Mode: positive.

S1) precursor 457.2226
81.034:2[C5H5O+] 95.047:17 149.097:3[C10H13O+] 169.097:3 171.081:6 173.095:4[C12H13O+] 185.095:3[C13H13O+] 189.051:3 209.130:2 213.090:3[C14H13O2+] 227.184:12 237.129:3 257.153:3[C17H21O2+] 267.130:3 271.101:3 295.134:5[C19H19O3+] 305.188:4[C22H25O+] 307.203:4 343.167:3[C24H23O2+] 345.159:4 351.194:22[C23H27O3+] 352.198:8 363.174:3 369.207:8[C23H29O4+ loss of C3H4O3] 370.214:4[C23H30O4+•] 377.220:3 379.186:6 381.178:7 382.166:5 397.202:4[C24H29O5+ loss of C2H4O2] 399.179:4[C23H27O6+ loss of C3H6O] 400.182:3 421.202:15[C26H29O5+ loss of 2 H2O] 439.211:14[C26H31O6+ loss of H2O] 440.218:7 457.222:100[C26H33O7+ precursor]
-> Composition C26H33O7+; not identified further. (p = 0.92). RT = 3.9 min.
Candidates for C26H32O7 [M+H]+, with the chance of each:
  Berkeleydione, C=C1C2(C)CC3C(C)=C4CC(=O)OC(C)(C)C4=CCC3(C)C1(C(=O)OC)C(=O)C(C)(O)C2=O, p=8%
  C=C1C2CCC3(C)C(c4ccoc4)OC(=O)CC13OC1CC(=O)C(C)(C)C(CC(=O)O)C12C, p=3%
  something else, p=89%

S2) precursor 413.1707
102.076:5 133.084:6 139.074:4 155.102:3 181.076:6[C12H9N2+] 192.071:8 201.128:4 221.073:4 222.077:6[C11H12NO4+] 237.066:14[C14H9N2O2+] 262.078:5 265.061:12[C15H9N2O3+] 278.067:5[C13H12NO6+] 283.097:5[C17H15O4+] 283.144:4 321.053:4 322.057:4 325.322:4 333.157:11[C21H21N2O2+ loss of CH4O4] 334.166:4 347.057:6 348.987:4 349.156:13 351.162:5 355.221:4 357.275:6 375.057:6 377.151:66[C22H21N2O4+ loss of 2 H2O] 378.148:17 393.064:4 395.159:100[C22H23N2O5+ loss of H2O] 396.168:21[C22H24N2O5+•] 397.161:4 403.031:4 411.082:6 413.171:92[C22H25N2O6+ precursor]
-> Likely formula C22H24N2O6 ([M+H]+, ion C22H25N2O6+). (p = 0.94). RT = 3.9 min

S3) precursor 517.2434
95.048:21[C6H7O+] 149.088:11 173.098:13 177.091:11[C11H13O2+] 185.096:24[C13H13O+] 205.120:13 209.131:11[C16H17+] 213.088:14 215.107:20[C14H15O2+] 223.113:22 231.098:12 233.122:14 237.129:16 245.114:42 246.124:13[C15H18O3+•] 249.115:12 265.121:13[C18H17O2+] 283.130:22[C18H19O3+] 291.137:12[C20H19O2+] 343.148:16 351.197:30 352.207:12 361.184:19[C17H29O8+] 369.197:17 379.193:43[C17H31O9+] 393.201:19 397.198:41[C24H29O5+] 398.207:11[C24H30O5+•] 403.184:18 415.212:27[C24H31O6+] 421.200:36[C26H29O5+ loss of C2H8O4] 439.210:38[C26H31O6+ loss of C2H6O3] 457.222:36[C26H33O7+ loss of C2H4O2] 458.221:12 499.240:24 517.243:100[C28H37O9+ precursor]
-> Likely formula C28H36O9 ([M+H]+, ion C28H37O9+). (p = 0.92). RT = 4.3 min

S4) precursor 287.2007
83.045:1 97.066:17[C6H9O+] 109.064:11[C7H9O+] 117.072:1 118.123:1 123.079:2 124.083:1 135.113:2 139.007:1 143.083:2 147.114:2 149.094:1 151.118:2 152.993:1 157.101:5[C12H13+] 168.091:2 169.128:1 171.115:2 185.130:1 185.978:1 187.149:2[C14H19+] 196.117:1 197.101:2 205.163:1 211.135:1 227.179:2[C17H23+ loss of C2H4O2] 229.028:1 229.168:3 243.257:1 245.198:1 247.071:1 252.238:2 256.131:2 269.189:2[C19H25O+ loss of H2O] 270.238:2 287.200:100[C19H27O2+ precursor]
-> Composition C19H27O2+; not identified further. Class: Steroids and steroid derivatives. (p = 1.00). RT = 4.8 min.
Candidates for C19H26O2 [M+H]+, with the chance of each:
  4-Androstene-3,17-dione, CC12CCC3C(CCC4=CC(=O)CCC43C)C1CCC2=O, p=25%
  CC1C(=O)CCC2C1CC1C2CCC2=CC(=O)CCC21C, p=12%
  CC12CCCC1C1CCC3=CC(=O)CCC3(C)C1CC2=O, p=4%
  something else, p=59%

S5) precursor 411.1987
79.052:1 81.031:1[C3H6NaO+] 85.061:1 93.069:2[C7H9+] 95.080:1 105.064:1 107.084:4[C8H11+] 110.102:1 119.085:3[C9H11+] 125.098:1 145.105:1 149.132:17[C11H17+] 150.121:1 150.139:1 167.138:1 204.118:1 215.172:1 231.136:1[C13H20NaO2+] 240.992:1 258.179:1 262.102:1 262.132:1 291.150:4 292.184:1 299.133:1 303.171:1 349.197:1[C18H30NaO5+ loss of CH2O3] 350.205:1 351.178:11 352.185:3 353.189:1 387.032:1 405.157:2 409.221:14 409.479:1 411.199:100[C19H32NaO8+ precursor]
-> Likely formula C19H32O8 ([M+Na]+, ion C19H32NaO8+). Class: Carboxylic acids and derivatives. (p = 0.95). RT = 5.2 min

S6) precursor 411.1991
83.009:1 91.053:1 93.069:1[C7H9+] 107.086:3[C8H11+] 109.067:1 109.104:1 117.085:1 119.087:1 138.103:1 149.132:15[C11H17+] 150.137:2 161.133:1 167.142:1[C11H19O+] 209.119:1 218.787:1 228.176:1 231.131:1 231.180:1 258.991:1 278.001:1 291.158:3[C17H23O4+] 307.146:1 320.058:1 322.192:1 337.206:1 344.821:1 349.198:2[C18H30NaO5+ loss of CH2O3] 351.177:14[C17H28NaO6+ loss of C2H4O2] 352.182:3 369.141:1 396.253:1 405.162:1 406.158:1 408.985:1 409.220:7 411.199:100[C19H32NaO8+ precursor]
-> Likely formula C19H32O8 ([M+Na]+, ion C19H32NaO8+). Class: Carboxylic acids and derivatives. (p = 0.95). RT = 5.2 min

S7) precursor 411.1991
81.070:1[C6H9+] 93.067:2 105.044:1 107.080:2 119.088:1 121.100:2[C9H13+] 149.095:1[C10H13O+] 149.132:18[C11H17+] 150.139:1 167.150:1 178.008:1 189.166:1 209.150:1[C11H22NaO2+] 213.055:1 231.138:1 245.081:1 251.152:1 269.074:1 291.158:4 291.206:1 292.159:1 305.228:1 329.198:1 332.190:1 349.200:2[C18H30NaO5+ loss of CH2O3] 350.210:1 351.178:14[C17H28NaO6+ loss of C2H4O2] 352.184:3 387.148:1 387.660:1 405.168:2 406.167:1 407.167:1 409.174:1 409.224:5 411.198:100[C19H32NaO8+ precursor]
-> Likely formula C19H32O8 ([M+Na]+, ion C19H32NaO8+). Class: Carboxylic acids and derivatives. (p = 0.97). RT = 5.3 min

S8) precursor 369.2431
121.064:100[C8H9O+] 122.067:14 125.059:4[C7H9O2+] 133.103:5 135.081:11[C9H11O+] 135.117:25[C10H15+] 147.079:19[C10H11O+] 147.119:6 149.096:3 149.132:4 159.081:8[C11H11O+] 159.116:8[C12H15+] 161.101:5 162.136:3 173.091:12 185.022:5 187.108:3 189.164:15[C14H21+] 204.190:3 217.161:3 219.161:3 235.166:5 243.174:6[C17H23O+] 261.185:7[C17H25O2+] 269.190:32[C19H25O+] 323.236:8[C23H31O+ loss of CH2O2] 327.202:8 328.193:5 333.220:9[C24H29O+ loss of 2 H2O] 334.218:3 345.208:9 346.210:3 350.717:3 351.232:22[C24H31O2+ loss of H2O] 352.240:7 369.246:44[C24H33O3+ precursor]
-> Composition C24H33O3+; not identified further. Class: Steroids and steroid derivatives. (p = 1.00). RT = 5.5 min

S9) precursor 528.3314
131.085:8[C10H11+] 133.100:10 135.112:4 142.937:4 147.119:6 149.131:5 152.035:4 157.101:4 161.129:4 177.128:5[C12H17O+] 189.165:4 203.142:5[C14H19O+] 213.167:4 215.179:8[C16H23+] 217.157:3 218.085:6 230.159:5 231.182:5 236.091:5[C12H14NO4+] 295.239:6 313.151:3 321.248:7 331.171:3 339.266:13[C24H35O+] 340.263:5[C23H34NO+] 344.178:3 382.201:6[C23H28NO4+] 383.152:4 436.156:3 492.313:100[C31H42NO4+ loss of 2 H2O] 493.319:23 494.308:4 508.301:12 509.309:6 510.321:26[C31H44NO5+ loss of H2O] 511.324:11
-> Likely formula C31H45NO6 ([M+H]+, ion C31H46NO6+). Class: Steroids and steroid derivatives. (p = 0.95). RT = 5.5 min.
Candidates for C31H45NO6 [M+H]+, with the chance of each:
  CC(CCC(=O)Nc1ccc(O)c(C(=O)O)c1)C1CCC2C3CCC4CC(O)CCC4(C)C3CC(O)C12C (in silico), p=12%
  CC(CCC(=O)Nc1ccc(O)c(C(=O)O)c1)C1CCC2C3C(O)CC4CC(O)CCC4(C)C3CCC12C, p=7%
  something else, p=81%

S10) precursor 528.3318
121.102:5[C9H13+] 133.100:5[C10H13+] 135.116:12[C10H15+] 136.038:11[C7H6NO2+] 145.102:6 147.117:6[C11H15+] 151.112:4 161.133:4[C12H17+] 171.117:4 173.135:4 175.147:7[C13H19+] 189.130:4 211.147:6[C16H19+] 215.181:6 218.085:12 232.098:4 236.093:10[C12H14NO4+] 241.195:6[C18H25+] 262.101:4 297.256:5[C22H33+] 321.259:7 337.258:11[C17H37O6+] 339.271:11 340.271:7 355.265:13 356.185:4 356.264:5 490.288:4 492.311:100[C31H42NO4+ loss of 2 H2O] 493.314:40 508.307:25 509.313:11 510.318:25[C31H44NO5+ loss of H2O] 511.322:10 526.307:8 528.331:13[C31H46NO6+ precursor]
-> Likely formula C31H45NO6 ([M+H]+, ion C31H46NO6+). Class: Steroids and steroid derivatives. (p = 0.97). RT = 5.5 min.
Candidates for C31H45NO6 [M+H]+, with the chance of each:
  CC(CCC(=O)Nc1ccc(O)c(C(=O)O)c1)C1CCC2C3CCC4CC(O)CCC4(C)C3CC(O)C12C (in silico), p=12%
  CC(CCC(=O)Nc1ccc(O)c(C(=O)O)c1)C1CCC2C3C(O)CC4CC(O)CCC4(C)C3CCC12C, p=7%
  something else, p=81%

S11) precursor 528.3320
136.039:3 145.099:5 147.114:3 154.051:4 159.120:5 175.149:3 201.162:4 214.178:3 215.175:4 218.083:8 229.158:4 236.091:7[C12H14NO4+] 237.095:3 239.179:3 257.189:4 297.254:3 319.250:3 321.251:4 322.269:3 337.247:5 338.259:4 339.266:14[C24H35O+] 355.260:7[C24H35O2+] 384.224:5 490.301:13 491.297:4 492.310:100[C31H42NO4+ loss of 2 H2O] 493.313:28 494.319:7 508.307:43 509.312:21 510.317:33[C31H44NO5+ loss of H2O] 511.325:15 512.331:4 526.314:12 528.333:17[C31H46NO6+ precursor]
-> Likely formula C31H45NO6 ([M+H]+, ion C31H46NO6+). Class: Steroids and steroid derivatives. (p = 0.97). RT = 5.5 min.
Candidates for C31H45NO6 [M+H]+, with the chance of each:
  CC(CCC(=O)Nc1ccc(O)c(C(=O)O)c1)C1CCC2C3CCC4CC(O)CCC4(C)C3CC(O)C12C (in silico), p=12%
  CC(CCC(=O)Nc1ccc(O)c(C(=O)O)c1)C1CCC2C3C(O)CC4CC(O)CCC4(C)C3CCC12C, p=7%
  something else, p=81%

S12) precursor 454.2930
109.099:2 124.017:3 142.026:3 198.058:2 199.053:3 216.067:5 217.067:2 282.280:4[C18H36NO+] 313.276:100 314.277:20 393.241:10[C19H38O6P+ loss of C2H7NO] 436.218:3 436.283:15[C21H43NO6P+ loss of H2O] 437.282:5 452.242:3 454.292:58[C21H45NO7P+ precursor]
-> [M+H]+ of LPE 16:0, C21H44NO7P (rule-based lipid annotation). RT = 5.8 min

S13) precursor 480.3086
81.066:3 95.077:4 109.102:5[C8H13+] 111.119:5 135.103:3 149.133:8[C11H17+] 155.013:6 165.091:8[C10H13O2+] 177.000:3 179.178:4 195.005:4 199.122:4 216.063:22[C5H15NO6P+] 242.285:4 265.260:4 283.127:4 285.130:4 289.237:4[C16H33O4+] 308.304:10 338.182:3 338.863:4 339.288:100[C21H39O3+] 340.293:17 341.300:7 361.048:4 361.259:5 420.678:4 449.700:4 452.171:5 462.198:4 462.300:46 463.302:8 472.184:7 473.185:5 473.310:4 480.309:94[C23H47NO7P+ precursor]
-> Lipid: LPE 18:1 (C23H46NO7P, [M+H]+). RT = 5.9 min

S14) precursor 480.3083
95.085:4 142.026:5[C2H9NO4P+] 173.157:2 216.065:6 265.245:2 308.293:17[C20H38NO+] 309.298:5 310.303:3 339.289:100[C21H39O3+] 340.292:21 341.291:3 419.260:10 420.263:2 444.356:2 449.169:4 454.165:4 462.297:19[C23H45NO6P+ loss of H2O] 463.304:4 480.308:75[C23H47NO7P+ precursor]
-> Fragments are those of a lysophosphatidylethanolamine. Mass fits LPE 18:1, C23H46NO7P, as [M+H]+. RT = 6.0 min

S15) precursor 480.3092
83.086:4[C6H11+] 95.088:5 109.100:5[C8H13+] 111.113:11 137.094:5 149.091:4 173.009:5 173.158:4 174.105:4 177.178:7 191.075:5 194.990:4 195.067:4 203.116:6 216.063:5[C5H15NO6P+] 219.140:8 267.989:4 325.027:4 328.162:4 339.141:4 339.288:100[C21H39O3+] 340.293:18 345.062:4 405.321:4 419.253:8[C21H40O6P+ loss of C2H7NO] 420.258:6 427.348:4 444.330:4 449.177:5 462.303:11 463.158:4 463.299:6 463.397:4 474.195:9 475.133:4 480.312:65[C23H47NO7P+ precursor]
-> lysophosphatidylethanolamine; LPE 18:1; C23H46NO7P; [M+H]+. RT = 6.0 min

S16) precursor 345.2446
99.079:5 111.083:5 119.086:10 131.087:6 133.103:5 135.115:5 145.102:17[C11H13+] 147.117:15[C11H15+] 147.947:6 161.132:10[C12H17+] 163.071:6 183.121:8 187.151:8 191.142:4[C13H19O+] 195.117:6 198.140:4 205.164:5 226.172:9 241.198:6 253.193:11[C19H25+ loss of C3H8O3] 255.213:4 281.225:71[C21H29+ loss of CH2O2 + H2O] 282.229:10 299.199:7[C20H27O2+ loss of C2H6O] 299.237:54[C21H31O+ loss of CH2O2] 300.235:8 325.084:5 327.082:6 327.231:100[C22H31O2+ loss of H2O] 328.236:14 329.229:7 329.289:5 340.703:5 343.208:4 343.231:5 345.242:33[C22H33O3+ precursor]
-> Composition C22H33O3+; not identified further. (p = 1.00). RT = 6.1 min

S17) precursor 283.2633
81.067:18 83.086:67[C6H11+] 85.099:57 93.070:29[C7H9+] 95.085:51[C7H11+] 97.062:19 97.100:55[C7H13+] 99.081:17[C6H11O+] 107.085:24[C8H11+] 109.102:30[C8H13+] 111.081:22 111.117:39[C8H15+] 115.078:24 121.101:35[C9H13+] 123.115:18 125.097:41 135.115:51 139.111:59[C9H15O+] 143.109:15 149.134:44 153.127:18[C10H17O+] 157.122:17[C9H17O2+] 163.147:40 167.144:33[C11H19O+] 171.138:20[C10H19O2+] 177.165:20 181.158:35[C12H21O+] 191.178:18 195.172:22 209.190:21[C14H25O+ loss of C4H10O] 213.185:18[C13H25O2+ loss of C5H10] 247.243:100[C18H31+ loss of 2 H2O] 248.244:18 265.254:99[C18H33O+ loss of H2O] 266.254:17 283.265:41[C18H35O2+ precursor]
-> Composition C18H35O2+; not identified further. (p = 1.00). RT = 6.4 min

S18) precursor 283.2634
81.070:25[C6H9+] 83.085:22[C6H11+] 85.100:44[C6H13+] 95.086:23[C7H11+] 97.065:19[C6H9O+] 97.101:32[C7H13+] 99.115:15 109.101:26[C8H13+] 111.081:22[C7H11O+] 111.116:14[C8H15+] 115.075:18[C6H11O2+] 121.100:25[C9H13+] 125.096:18[C8H13O+] 129.091:24[C7H13O2+] 135.116:39[C10H15+] 139.111:36[C9H15O+] 143.106:22[C8H15O2+] 149.131:30[C11H17+] 153.127:29[C10H17O+] 157.121:16 163.147:26 167.143:32[C11H19O+] 171.138:19[C10H19O2+] 177.162:17 181.159:25[C12H21O+] 185.153:12[C11H21O2+ loss of C7H14] 191.180:19 195.174:16[C13H23O+ loss of C5H12O] 199.168:19[C12H23O2+ loss of C6H12] 209.191:19[C14H25O+ loss of C4H10O] 213.184:15[C13H25O2+ loss of C5H10] 247.242:85[C18H31+ loss of 2 H2O] 248.243:20 265.252:100[C18H33O+ loss of H2O] 266.256:26 283.262:31[C18H35O2+ precursor]
-> Composition C18H35O2+; not identified further. (p = 1.00). RT = 6.5 min

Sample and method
Organism or sample type: Homo sapiens
MS platform: maXis
Preparation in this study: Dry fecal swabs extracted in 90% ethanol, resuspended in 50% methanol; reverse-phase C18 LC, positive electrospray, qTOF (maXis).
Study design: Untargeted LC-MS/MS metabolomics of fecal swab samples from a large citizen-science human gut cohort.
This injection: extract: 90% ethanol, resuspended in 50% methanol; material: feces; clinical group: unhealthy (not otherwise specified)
Title: AmericanGut3K dataset
